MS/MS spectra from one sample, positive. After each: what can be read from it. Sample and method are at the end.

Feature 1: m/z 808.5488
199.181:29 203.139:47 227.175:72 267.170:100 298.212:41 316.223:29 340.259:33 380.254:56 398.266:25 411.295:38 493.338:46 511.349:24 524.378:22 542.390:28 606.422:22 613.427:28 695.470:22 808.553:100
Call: C41H73N7O9, seen as [M+H]+. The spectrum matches taxlllaid A, CC1NC(=O)C(NC(=O)CCCC(C)C)C(C)OC(=O)C(C)N=C(O)C(CC(C)C)NC(=O)C(CC(C)C)NC(=O)C(CC(C)C)NC(=O)C(CC(C)C)NC1=O (MSI level 2). No standard was run, so an isomer is possible. Belongs to Organic acids and derivatives > Peptidomimetics. tR 631 s.
Annotated peaks: 808.553: precursor; 227.175: C12H23N2O2+; 203.139: C9H19N2O3+; 199.181: C11H23N2O+

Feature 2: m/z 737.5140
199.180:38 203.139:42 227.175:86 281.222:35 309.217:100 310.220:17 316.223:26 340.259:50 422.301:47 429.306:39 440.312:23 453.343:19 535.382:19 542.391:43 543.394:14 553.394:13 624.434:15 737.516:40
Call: Ion C38H69N6O8+, likely [M+H]+ of C38H68N6O8; structure open. tR 705 s.
Annotated peaks: 737.516: precursor; 553.394: C29H53N4O6+; 422.301: C23H40N3O4+; 203.139: C9H19N2O3+; 199.180: C11H23N2O+

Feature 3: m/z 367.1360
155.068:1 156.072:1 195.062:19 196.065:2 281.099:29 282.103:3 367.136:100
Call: The ion is C16H24NaO8+. tR 436 s.

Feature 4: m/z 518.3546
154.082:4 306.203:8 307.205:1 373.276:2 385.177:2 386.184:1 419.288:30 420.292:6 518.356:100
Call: Ion C27H49N3NaO5+, likely [M+Na]+ of C27H49N3O5; structure open. tR 658 s.
Annotated peaks: 518.356: precursor; 373.276: C21H38N2NaO2+

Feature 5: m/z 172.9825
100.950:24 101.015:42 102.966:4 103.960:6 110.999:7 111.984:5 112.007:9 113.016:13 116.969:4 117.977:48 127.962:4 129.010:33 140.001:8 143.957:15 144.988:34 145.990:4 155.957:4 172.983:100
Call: Best ion formula, uncertain: C5H5N2OS2+. tR 456 s.
Annotated peaks: 172.983: precursor; 144.988: C4H5N2S2+ (loss of CO); 143.957: C4H2NOS2+ (loss of CH3N); 129.010: C4H5N2OS+ (loss of CS); 127.962: C4H2NS2+ (loss of CH3NO); 117.977: C3H4NS2+ (loss of C2HNO); 113.016: C4H5N2S+ (loss of COS); 111.984: C4H2NOS+ (loss of CH3NS); 110.999: C4H3N2S+ (loss of CH2OS); 103.960: C2H2NS2+ (loss of C3H3NO); 102.966: C3H3S2+ (loss of C2H2N2O); 101.015: C3H5N2S+ (loss of C2OS); 100.950: C3HS2+ (loss of C2H4N2O)

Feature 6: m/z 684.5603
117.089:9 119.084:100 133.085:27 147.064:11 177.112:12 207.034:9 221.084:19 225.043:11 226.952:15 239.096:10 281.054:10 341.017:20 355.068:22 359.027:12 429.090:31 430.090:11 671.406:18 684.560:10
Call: Ion C36H78NO10+, likely [M+NH4]+ of C36H74O10; structure open. Likely class: Organooxygen compounds. tR 882 s.
Annotated peaks: 684.560: precursor; 147.064: C6H11O4+; 119.084: C9H11+; 117.089: C6H13O2+
Candidates for C36H74O10 [M+NH4]+, with the chance of each: CCCCCCCCCCCCCCCCCCOCCOCCOCCOCCOCCOCCOCCOCCOCCO 26%; CCCCCCCCCCCCCCCCOCC(C)OCC(C)OCCOCCOCCOCCOCCOCCOCCO 11%; something else 63%

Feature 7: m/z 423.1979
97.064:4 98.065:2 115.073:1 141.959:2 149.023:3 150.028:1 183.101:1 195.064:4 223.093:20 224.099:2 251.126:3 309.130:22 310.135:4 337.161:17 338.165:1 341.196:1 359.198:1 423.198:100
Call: The ion is C20H32NaO8+. Likely class: Carboxylic acids and derivatives. tR 598 s.
Annotated peaks: 423.198: precursor; 341.196: C18H29O6+ (loss of C2H3NaO2); 251.126: C14H19O4+; 195.064: C10H11O4+; 183.101: C10H15O3+; 149.023: C8H5O3+; 115.073: C6H11O2+; 97.064: C6H9O+

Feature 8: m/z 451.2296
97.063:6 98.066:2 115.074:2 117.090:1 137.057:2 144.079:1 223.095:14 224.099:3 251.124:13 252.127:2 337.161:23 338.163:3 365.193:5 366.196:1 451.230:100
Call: Ion C22H36NaO8+, likely [M+Na]+ of C22H36O8; structure open. tR 666 s.
Annotated peaks: 451.230: precursor; 137.057: C6H10NaO2+; 117.090: C6H13O2+; 115.074: C6H11O2+

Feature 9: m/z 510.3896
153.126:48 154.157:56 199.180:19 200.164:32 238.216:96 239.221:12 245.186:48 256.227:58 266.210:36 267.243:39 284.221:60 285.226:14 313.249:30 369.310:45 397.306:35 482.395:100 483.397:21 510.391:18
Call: Ion C28H52N3O5+, likely [M+H]+ of C28H51N3O5; structure open. Likely class: Peptidomimetics. tR 682 s.
Annotated peaks: 510.391: precursor; 482.395: C27H52N3O4+ (loss of CO); 313.249: C17H33N2O3+; 284.221: C16H30NO3+; 267.243: C16H31N2O+; 266.210: C16H28NO2+; 256.227: C15H30NO2+; 238.216: C15H28NO+; 200.164: C11H22NO2+; 199.180: C11H23N2O+; 154.157: C10H20N+; 153.126: C10H17O+

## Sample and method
Sample origin: Xenorhabdus
Acquired on: impact
Preparation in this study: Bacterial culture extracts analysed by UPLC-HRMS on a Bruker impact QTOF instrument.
Data set: Xenorhabdus Photorhabdus GoetheUni
Accession: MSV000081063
